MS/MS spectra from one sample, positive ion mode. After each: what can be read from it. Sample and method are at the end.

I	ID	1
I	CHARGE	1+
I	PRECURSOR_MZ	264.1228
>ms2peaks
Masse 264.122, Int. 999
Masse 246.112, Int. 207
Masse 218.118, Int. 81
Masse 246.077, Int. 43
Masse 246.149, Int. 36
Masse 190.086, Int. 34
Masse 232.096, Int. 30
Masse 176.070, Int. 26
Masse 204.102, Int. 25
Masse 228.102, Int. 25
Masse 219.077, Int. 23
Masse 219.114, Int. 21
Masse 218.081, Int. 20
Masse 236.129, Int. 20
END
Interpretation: C14H18NO4+; most likely C14H17NO4 as [M+H]+. No structure assigned. Confidence 0.84. Elutes at 90 s.
Peaks:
  m/z 264.122 C14H18NO4+ precursor
  m/z 246.112 C14H16NO3+
  m/z 232.096 C13H14NO3+
  m/z 228.102 C14H14NO2+
  m/z 218.118 C13H16NO2+
  m/z 218.081 C12H12NO3+
  m/z 204.102 C12H14NO2+
  m/z 190.086 C11H12NO2+
  m/z 176.070 C10H10NO2+

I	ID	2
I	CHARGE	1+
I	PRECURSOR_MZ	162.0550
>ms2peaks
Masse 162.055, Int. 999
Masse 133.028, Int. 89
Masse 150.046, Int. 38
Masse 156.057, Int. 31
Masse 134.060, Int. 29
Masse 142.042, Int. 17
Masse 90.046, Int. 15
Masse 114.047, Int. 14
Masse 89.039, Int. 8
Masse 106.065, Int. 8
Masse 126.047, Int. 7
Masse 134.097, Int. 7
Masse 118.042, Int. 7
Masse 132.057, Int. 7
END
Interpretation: Ion formula C9H8NO2+; adduct and structure open. Confidence 0.98. Elutes at 150 s.
Peaks:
  m/z 162.055 C9H8NO2+ precursor
  m/z 134.060 C8H8NO+
  m/z 133.028 C8H5O2+
  m/z 106.065 C7H8N+
  m/z 90.046 C7H6+•
  m/z 89.039 C7H5+
Structure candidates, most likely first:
  2-(methylcarbamoyl)benzoic acid, CNC(=O)c1ccccc1C(=O)O as [M+H-H2O]+, p=0.07
  N-Methylphthalimide, CN1C(=O)c2ccccc2C1=O as [M+H]+, p=0.05
  Hippuric acid, O=C(O)CNC(=O)c1ccccc1 as [M+H-H2O]+, p=0.04
  something else, p=0.84

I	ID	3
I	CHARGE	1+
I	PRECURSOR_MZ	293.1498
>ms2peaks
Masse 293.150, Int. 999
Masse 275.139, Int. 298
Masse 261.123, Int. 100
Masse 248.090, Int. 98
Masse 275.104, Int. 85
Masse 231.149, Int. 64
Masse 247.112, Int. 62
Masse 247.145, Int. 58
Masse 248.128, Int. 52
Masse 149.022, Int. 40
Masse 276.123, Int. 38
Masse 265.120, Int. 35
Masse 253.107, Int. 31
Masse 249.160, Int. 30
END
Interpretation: Ion formula C15H21N2O4+; adduct and structure open. Confidence 0.98. Elutes at 188 s.
Peaks:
  m/z 293.150 C15H21N2O4+ precursor
  m/z 276.123 C15H18NO4+
  m/z 275.139 C15H19N2O3+
  m/z 261.123 C14H17N2O3+
  m/z 249.160 C14H21N2O2+
  m/z 248.128 C14H18NO3+
  m/z 231.149 C14H19N2O+

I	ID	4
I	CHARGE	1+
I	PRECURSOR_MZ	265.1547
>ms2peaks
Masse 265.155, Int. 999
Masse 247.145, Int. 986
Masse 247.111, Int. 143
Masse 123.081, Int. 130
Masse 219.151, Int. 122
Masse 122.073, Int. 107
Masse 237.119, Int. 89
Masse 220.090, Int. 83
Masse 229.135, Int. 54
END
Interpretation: Ion formula C14H21N2O3+; adduct and structure open. Confidence 1.00. Elutes at 193 s.
Peaks:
  m/z 265.155 C14H21N2O3+ precursor
  m/z 247.145 C14H19N2O2+
  m/z 123.081 C8H11O+
  m/z 122.073 C8H10O+•
Structure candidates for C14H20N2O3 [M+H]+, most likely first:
  CC(C)C(NC(=O)CNCc1ccccc1)C(=O)O, p=0.05
  Phenylalanylvaline, CC(C)C(NC(=O)C(N)Cc1ccccc1)C(=O)O, p=0.04
  Valylphenylalanine, CC(C)C(N)C(=O)NC(Cc1ccccc1)C(=O)O, p=0.04
  something else, p=0.87

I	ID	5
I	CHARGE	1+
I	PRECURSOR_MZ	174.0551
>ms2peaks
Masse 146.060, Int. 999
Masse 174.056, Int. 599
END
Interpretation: C10H8NO2+; most likely C10H7NO2 as [M+H]+. No structure assigned. Confidence 0.95. Elutes at 201 s.
Peaks:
  m/z 174.056 C10H8NO2+ precursor
  m/z 146.060 C9H8NO+
Structure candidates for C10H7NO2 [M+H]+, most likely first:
  2-quinolinecarboxylic acid, O=C(O)c1ccc2ccccc2n1, p=0.36
  N-Phenylmaleimide, O=C1C=CC(=O)N1c1ccccc1, p=0.08
  isoquinoline-3-carboxylic acid, O=C(O)c1cc2ccccc2cn1, p=0.03
  something else, p=0.53

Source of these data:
Source given for the study: environmental samples
Acquired on: Q Exactive
Preparation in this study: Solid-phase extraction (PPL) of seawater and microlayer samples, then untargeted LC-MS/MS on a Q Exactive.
Setting: seaspray mesocosm
Material: total organic matter
Extract: solid-phase extraction (PPL)
Title: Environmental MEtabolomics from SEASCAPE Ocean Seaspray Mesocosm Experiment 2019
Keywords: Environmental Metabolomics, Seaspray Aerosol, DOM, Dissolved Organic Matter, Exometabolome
